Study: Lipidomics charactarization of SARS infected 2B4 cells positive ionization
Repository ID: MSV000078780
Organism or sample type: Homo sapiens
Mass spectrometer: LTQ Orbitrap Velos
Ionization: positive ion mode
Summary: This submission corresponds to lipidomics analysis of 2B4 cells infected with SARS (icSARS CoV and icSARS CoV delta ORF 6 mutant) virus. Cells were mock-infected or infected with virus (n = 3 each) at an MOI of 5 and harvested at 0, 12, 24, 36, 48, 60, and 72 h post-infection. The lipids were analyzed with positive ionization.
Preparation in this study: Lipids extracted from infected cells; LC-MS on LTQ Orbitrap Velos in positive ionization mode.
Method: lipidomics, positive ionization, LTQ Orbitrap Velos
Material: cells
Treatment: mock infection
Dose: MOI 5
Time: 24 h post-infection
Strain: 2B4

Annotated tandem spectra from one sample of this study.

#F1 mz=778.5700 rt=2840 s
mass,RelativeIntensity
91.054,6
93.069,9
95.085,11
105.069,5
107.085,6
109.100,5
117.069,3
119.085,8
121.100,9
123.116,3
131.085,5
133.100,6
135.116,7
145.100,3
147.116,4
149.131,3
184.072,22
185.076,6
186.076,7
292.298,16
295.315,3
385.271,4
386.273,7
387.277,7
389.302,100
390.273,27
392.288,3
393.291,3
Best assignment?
The ion is C45H81NO7P+.
Fragment ions: 91.054: C7H7+; 93.069: C7H9+; 95.085: C7H11+; 105.069: C8H9+; 107.085: C8H11+; 109.100: C8H13+; 119.085: C9H11+; 121.100: C9H13+; 131.085: C10H11+; 133.100: C10H13+; 135.116: C10H15+; 184.072: C5H15NO4P+; 292.298: C20H38N+; 385.271: C25H37O3+; 389.302: C25H41O3+; 390.273: C20H41NO4P+

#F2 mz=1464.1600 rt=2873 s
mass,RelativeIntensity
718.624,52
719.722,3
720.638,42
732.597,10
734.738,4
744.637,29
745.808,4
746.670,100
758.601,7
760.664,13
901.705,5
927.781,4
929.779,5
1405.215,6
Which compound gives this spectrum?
No annotation.

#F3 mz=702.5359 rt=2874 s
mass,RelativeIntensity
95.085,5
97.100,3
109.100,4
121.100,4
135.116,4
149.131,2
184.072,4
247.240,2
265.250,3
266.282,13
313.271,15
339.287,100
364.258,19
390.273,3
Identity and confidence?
C39H77NO7P+; most likely C39H76NO7P as [M+H]+. No structure assigned.
Fragment ions: 95.085: C7H11+; 121.100: C9H13+; 184.072: C5H15NO4P+; 266.282: C18H36N+; 313.271: C19H37O3+; 339.287: C21H39O3+; 364.258: C18H39NO4P+

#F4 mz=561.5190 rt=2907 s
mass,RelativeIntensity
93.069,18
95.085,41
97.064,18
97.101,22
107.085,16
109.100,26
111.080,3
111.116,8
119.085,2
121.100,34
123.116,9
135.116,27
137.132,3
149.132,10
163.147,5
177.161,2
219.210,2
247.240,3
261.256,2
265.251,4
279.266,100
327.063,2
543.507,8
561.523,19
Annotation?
Best ion formula, uncertain: C37H69O3+.
Fragment ions: 93.069: C7H9+; 95.085: C7H11+; 97.064: C6H9O+; 97.101: C7H13+; 107.085: C8H11+; 109.100: C8H13+; 111.116: C8H15+; 121.100: C9H13+; 123.116: C9H15+; 135.116: C10H15+; 149.132: C11H17+; 163.147: C12H19+; 279.266: C19H35O+; 543.507: C37H67O2+ (loss of H2O); 561.523: precursor

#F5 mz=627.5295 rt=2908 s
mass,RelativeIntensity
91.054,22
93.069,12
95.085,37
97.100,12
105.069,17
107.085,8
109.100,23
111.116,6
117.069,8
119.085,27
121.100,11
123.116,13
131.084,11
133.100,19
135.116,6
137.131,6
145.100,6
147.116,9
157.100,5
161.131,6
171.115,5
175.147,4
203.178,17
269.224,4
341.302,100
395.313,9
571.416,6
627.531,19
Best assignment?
C41H71O4+; most likely C41H72O5 as [M+H-H2O]+. No structure assigned.
Fragment ions: 91.054: C7H7+; 93.069: C7H9+; 95.085: C7H11+; 97.100: C7H13+; 105.069: C8H9+; 107.085: C8H11+; 109.100: C8H13+; 111.116: C8H15+; 117.069: C9H9+; 119.085: C9H11+; 121.100: C9H13+; 123.116: C9H15+; 131.084: C10H11+; 133.100: C10H13+; 135.116: C10H15+; 137.131: C10H17+; 145.100: C11H13+; 147.116: C11H15+; 157.100: C12H13+; 161.131: C12H17+; 171.115: C13H15+; 175.147: C13H19+; 203.178: C15H23+; 269.224: C20H29+; 341.302: C21H41O3+; 395.313: C24H43O4+; 627.531: precursor

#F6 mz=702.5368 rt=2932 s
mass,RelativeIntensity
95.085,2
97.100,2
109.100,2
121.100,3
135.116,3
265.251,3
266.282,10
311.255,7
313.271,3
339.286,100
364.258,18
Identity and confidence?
C39H77NO7P+; most likely C39H76NO7P as [M+H]+. No structure assigned.
Fragment ions: 266.282: C18H36N+; 311.255: C19H35O3+; 339.286: C21H39O3+; 364.258: C18H39NO4P+

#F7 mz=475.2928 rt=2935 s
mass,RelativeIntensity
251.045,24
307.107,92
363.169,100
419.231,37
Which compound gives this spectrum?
C28H44O4P+; most likely C28H43O4P as [M+H]+. No structure assigned.
Fragment ions: 251.045: C12H12O4P+; 307.107: C16H20O4P+; 363.169: C20H28O4P+; 419.231: C24H36O4P+ (loss of C4H8)
Chance of each structure for C28H43O4P [M+H]+: bis(2,4-ditert-butylphenyl) hydrogen phosphate, CC(C)(C)c1ccc(OP(=O)(O)Oc2ccc(C(C)(C)C)cc2C(C)(C)C)c(C(C)(C)C)c1: 0.36; none of these: 0.64

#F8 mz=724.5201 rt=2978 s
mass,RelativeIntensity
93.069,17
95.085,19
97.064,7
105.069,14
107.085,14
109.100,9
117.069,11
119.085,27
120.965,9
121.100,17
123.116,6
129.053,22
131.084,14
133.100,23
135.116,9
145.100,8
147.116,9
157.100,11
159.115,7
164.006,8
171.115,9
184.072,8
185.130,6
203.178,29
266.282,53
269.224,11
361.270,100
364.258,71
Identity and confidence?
The ion is C41H75NO7P+.
Fragment ions: 93.069: C7H9+; 95.085: C7H11+; 97.064: C6H9O+; 105.069: C8H9+; 107.085: C8H11+; 109.100: C8H13+; 117.069: C9H9+; 119.085: C9H11+; 121.100: C9H13+; 123.116: C9H15+; 129.053: C6H9O3+; 131.084: C10H11+; 133.100: C10H13+; 135.116: C10H15+; 145.100: C11H13+; 147.116: C11H15+; 157.100: C12H13+; 159.115: C12H15+; 171.115: C13H15+; 184.072: C5H15NO4P+; 185.130: C14H17+; 203.178: C15H23+; 266.282: C18H36N+; 269.224: C20H29+; 361.270: C23H37O3+; 364.258: C18H39NO4P+

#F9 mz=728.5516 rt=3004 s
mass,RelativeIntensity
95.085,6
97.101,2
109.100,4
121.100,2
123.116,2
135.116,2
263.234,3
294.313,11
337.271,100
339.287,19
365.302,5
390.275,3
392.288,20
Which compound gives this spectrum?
The ion is C41H79NO7P+.
Fragment ions: 95.085: C7H11+; 109.100: C8H13+; 294.313: C20H40N+; 337.271: C21H37O3+; 339.287: C21H39O3+; 365.302: C23H41O3+; 392.288: C20H43NO4P+

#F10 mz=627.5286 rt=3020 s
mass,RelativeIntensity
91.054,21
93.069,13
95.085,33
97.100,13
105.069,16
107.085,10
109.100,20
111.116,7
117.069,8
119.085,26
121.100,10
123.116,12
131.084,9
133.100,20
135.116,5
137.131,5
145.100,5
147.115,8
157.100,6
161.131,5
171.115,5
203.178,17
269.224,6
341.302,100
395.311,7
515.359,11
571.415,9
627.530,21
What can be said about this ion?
C41H71O4+; most likely C41H72O5 as [M+H-H2O]+. No structure assigned.
Fragment ions: 91.054: C7H7+; 93.069: C7H9+; 95.085: C7H11+; 97.100: C7H13+; 105.069: C8H9+; 107.085: C8H11+; 109.100: C8H13+; 111.116: C8H15+; 117.069: C9H9+; 119.085: C9H11+; 121.100: C9H13+; 123.116: C9H15+; 131.084: C10H11+; 133.100: C10H13+; 135.116: C10H15+; 137.131: C10H17+; 145.100: C11H13+; 147.115: C11H15+; 157.100: C12H13+; 161.131: C12H17+; 171.115: C13H15+; 203.178: C15H23+; 269.224: C20H29+; 341.302: C21H41O3+; 395.311: C24H43O4+; 627.530: precursor

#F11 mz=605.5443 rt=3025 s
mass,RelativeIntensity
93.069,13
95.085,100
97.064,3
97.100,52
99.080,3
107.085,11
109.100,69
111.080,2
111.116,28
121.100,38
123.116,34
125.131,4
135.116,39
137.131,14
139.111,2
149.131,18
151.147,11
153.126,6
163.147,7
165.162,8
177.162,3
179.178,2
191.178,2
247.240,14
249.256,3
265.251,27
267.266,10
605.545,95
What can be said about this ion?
C39H73O4+; most likely C39H74O5 as [M+H-H2O]+. No structure assigned.
Fragment ions: 93.069: C7H9+; 95.085: C7H11+; 97.100: C7H13+; 107.085: C8H11+; 109.100: C8H13+; 111.116: C8H15+; 121.100: C9H13+; 123.116: C9H15+; 125.131: C9H17+; 135.116: C10H15+; 137.131: C10H17+; 149.131: C11H17+; 151.147: C11H19+; 153.126: C10H17O+; 163.147: C12H19+; 165.162: C12H21+; 247.240: C18H31+; 265.251: C18H33O+; 267.266: C18H35O+; 605.545: precursor

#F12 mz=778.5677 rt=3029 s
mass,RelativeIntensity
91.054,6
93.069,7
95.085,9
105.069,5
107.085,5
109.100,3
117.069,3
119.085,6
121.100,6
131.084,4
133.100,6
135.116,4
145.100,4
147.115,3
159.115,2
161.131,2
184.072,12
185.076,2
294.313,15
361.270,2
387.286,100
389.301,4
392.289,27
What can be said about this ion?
The ion is C45H81NO7P+. Class: Glycerophospholipids.
Fragment ions: 91.054: C7H7+; 93.069: C7H9+; 95.085: C7H11+; 105.069: C8H9+; 107.085: C8H11+; 119.085: C9H11+; 121.100: C9H13+; 131.084: C10H11+; 133.100: C10H13+; 184.072: C5H15NO4P+; 294.313: C20H40N+; 387.286: C25H39O3+; 389.301: C25H41O3+; 392.289: C20H43NO4P+

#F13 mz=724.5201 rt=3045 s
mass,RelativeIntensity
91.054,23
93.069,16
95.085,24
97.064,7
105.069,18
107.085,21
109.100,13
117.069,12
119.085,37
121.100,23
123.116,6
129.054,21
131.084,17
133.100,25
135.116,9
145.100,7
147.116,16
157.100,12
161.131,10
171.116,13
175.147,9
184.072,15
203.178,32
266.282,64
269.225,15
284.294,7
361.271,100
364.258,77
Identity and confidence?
The ion is C41H75NO7P+. Class: Glycerophospholipids.
Fragment ions: 91.054: C7H7+; 93.069: C7H9+; 95.085: C7H11+; 97.064: C6H9O+; 105.069: C8H9+; 107.085: C8H11+; 109.100: C8H13+; 117.069: C9H9+; 119.085: C9H11+; 121.100: C9H13+; 123.116: C9H15+; 129.054: C6H9O3+; 131.084: C10H11+; 133.100: C10H13+; 135.116: C10H15+; 145.100: C11H13+; 147.116: C11H15+; 157.100: C12H13+; 161.131: C12H17+; 171.116: C13H15+; 175.147: C13H19+; 184.072: C5H15NO4P+; 203.178: C15H23+; 266.282: C18H36N+; 269.225: C20H29+; 284.294: C18H38NO+; 361.271: C23H37O3+; 364.258: C18H39NO4P+

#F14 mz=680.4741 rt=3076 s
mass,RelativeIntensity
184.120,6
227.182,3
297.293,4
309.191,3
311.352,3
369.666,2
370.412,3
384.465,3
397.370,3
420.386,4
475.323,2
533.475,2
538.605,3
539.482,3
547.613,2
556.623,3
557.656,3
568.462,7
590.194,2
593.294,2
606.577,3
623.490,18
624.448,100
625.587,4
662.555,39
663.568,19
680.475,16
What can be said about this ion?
Not annotated.

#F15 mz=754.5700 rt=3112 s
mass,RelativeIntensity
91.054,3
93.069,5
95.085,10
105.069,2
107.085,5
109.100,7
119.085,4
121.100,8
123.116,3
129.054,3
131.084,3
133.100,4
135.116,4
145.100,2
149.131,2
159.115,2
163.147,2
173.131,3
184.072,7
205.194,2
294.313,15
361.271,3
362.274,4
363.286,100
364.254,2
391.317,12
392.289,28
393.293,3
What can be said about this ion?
The ion is C43H81NO7P+. Class: Glycerophospholipids.
Fragment ions: 93.069: C7H9+; 95.085: C7H11+; 107.085: C8H11+; 109.100: C8H13+; 121.100: C9H13+; 133.100: C10H13+; 135.116: C10H15+; 184.072: C5H15NO4P+; 294.313: C20H40N+; 363.286: C23H39O3+; 391.317: C25H43O3+; 392.289: C20H43NO4P+

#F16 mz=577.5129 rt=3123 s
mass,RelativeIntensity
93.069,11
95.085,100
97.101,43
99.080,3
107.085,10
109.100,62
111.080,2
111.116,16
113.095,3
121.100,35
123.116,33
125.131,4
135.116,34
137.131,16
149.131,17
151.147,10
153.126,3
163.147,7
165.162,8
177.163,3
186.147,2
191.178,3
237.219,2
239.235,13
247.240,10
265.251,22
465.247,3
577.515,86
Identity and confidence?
C37H69O4+; most likely C37H70O5 as [M+H-H2O]+. No structure assigned.
Fragment ions: 93.069: C7H9+; 95.085: C7H11+; 97.101: C7H13+; 107.085: C8H11+; 109.100: C8H13+; 111.116: C8H15+; 121.100: C9H13+; 123.116: C9H15+; 125.131: C9H17+; 135.116: C10H15+; 137.131: C10H17+; 149.131: C11H17+; 151.147: C11H19+; 163.147: C12H19+; 165.162: C12H21+; 239.235: C16H31O+; 247.240: C18H31+; 265.251: C18H33O+; 577.515: precursor

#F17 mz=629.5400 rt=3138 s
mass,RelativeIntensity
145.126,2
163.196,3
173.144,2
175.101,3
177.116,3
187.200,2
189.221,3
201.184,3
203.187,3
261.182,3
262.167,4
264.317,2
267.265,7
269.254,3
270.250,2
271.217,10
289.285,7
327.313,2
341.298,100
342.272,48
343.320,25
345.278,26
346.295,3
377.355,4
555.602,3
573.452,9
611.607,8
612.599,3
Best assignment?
Unassigned.

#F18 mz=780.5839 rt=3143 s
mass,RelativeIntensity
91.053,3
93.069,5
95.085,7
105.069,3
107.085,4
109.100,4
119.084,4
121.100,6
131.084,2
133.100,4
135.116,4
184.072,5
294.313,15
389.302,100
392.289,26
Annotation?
The ion is C45H83NO7P+.
Fragment ions: 93.069: C7H9+; 95.085: C7H11+; 121.100: C9H13+; 184.072: C5H15NO4P+; 294.313: C20H40N+; 389.302: C25H41O3+; 392.289: C20H43NO4P+

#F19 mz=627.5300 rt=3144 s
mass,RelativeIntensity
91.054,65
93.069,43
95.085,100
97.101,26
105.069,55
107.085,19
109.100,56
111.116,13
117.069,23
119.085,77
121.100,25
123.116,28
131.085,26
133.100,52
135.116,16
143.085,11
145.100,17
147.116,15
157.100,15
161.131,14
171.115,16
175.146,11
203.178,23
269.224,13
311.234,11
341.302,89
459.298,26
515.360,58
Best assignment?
C41H71O4+; most likely C41H72O5 as [M+H-H2O]+. No structure assigned. Class: Glycerolipids.
Fragment ions: 91.054: C7H7+; 93.069: C7H9+; 95.085: C7H11+; 97.101: C7H13+; 105.069: C8H9+; 107.085: C8H11+; 109.100: C8H13+; 111.116: C8H15+; 117.069: C9H9+; 119.085: C9H11+; 121.100: C9H13+; 123.116: C9H15+; 131.085: C10H11+; 133.100: C10H13+; 135.116: C10H15+; 143.085: C11H11+; 145.100: C11H13+; 147.116: C11H15+; 157.100: C12H13+; 161.131: C12H17+; 171.115: C13H15+; 175.146: C13H19+; 203.178: C15H23+; 269.224: C20H29+; 311.234: C22H31O+; 341.302: C21H41O3+

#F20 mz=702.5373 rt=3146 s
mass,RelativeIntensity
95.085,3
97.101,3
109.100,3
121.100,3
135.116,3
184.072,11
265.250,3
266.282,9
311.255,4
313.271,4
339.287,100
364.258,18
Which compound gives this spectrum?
C39H77NO7P+; most likely C39H76NO7P as [M+H]+. No structure assigned.
Fragment ions: 184.072: C5H15NO4P+; 266.282: C18H36N+; 311.255: C19H35O3+; 339.287: C21H39O3+; 364.258: C18H39NO4P+
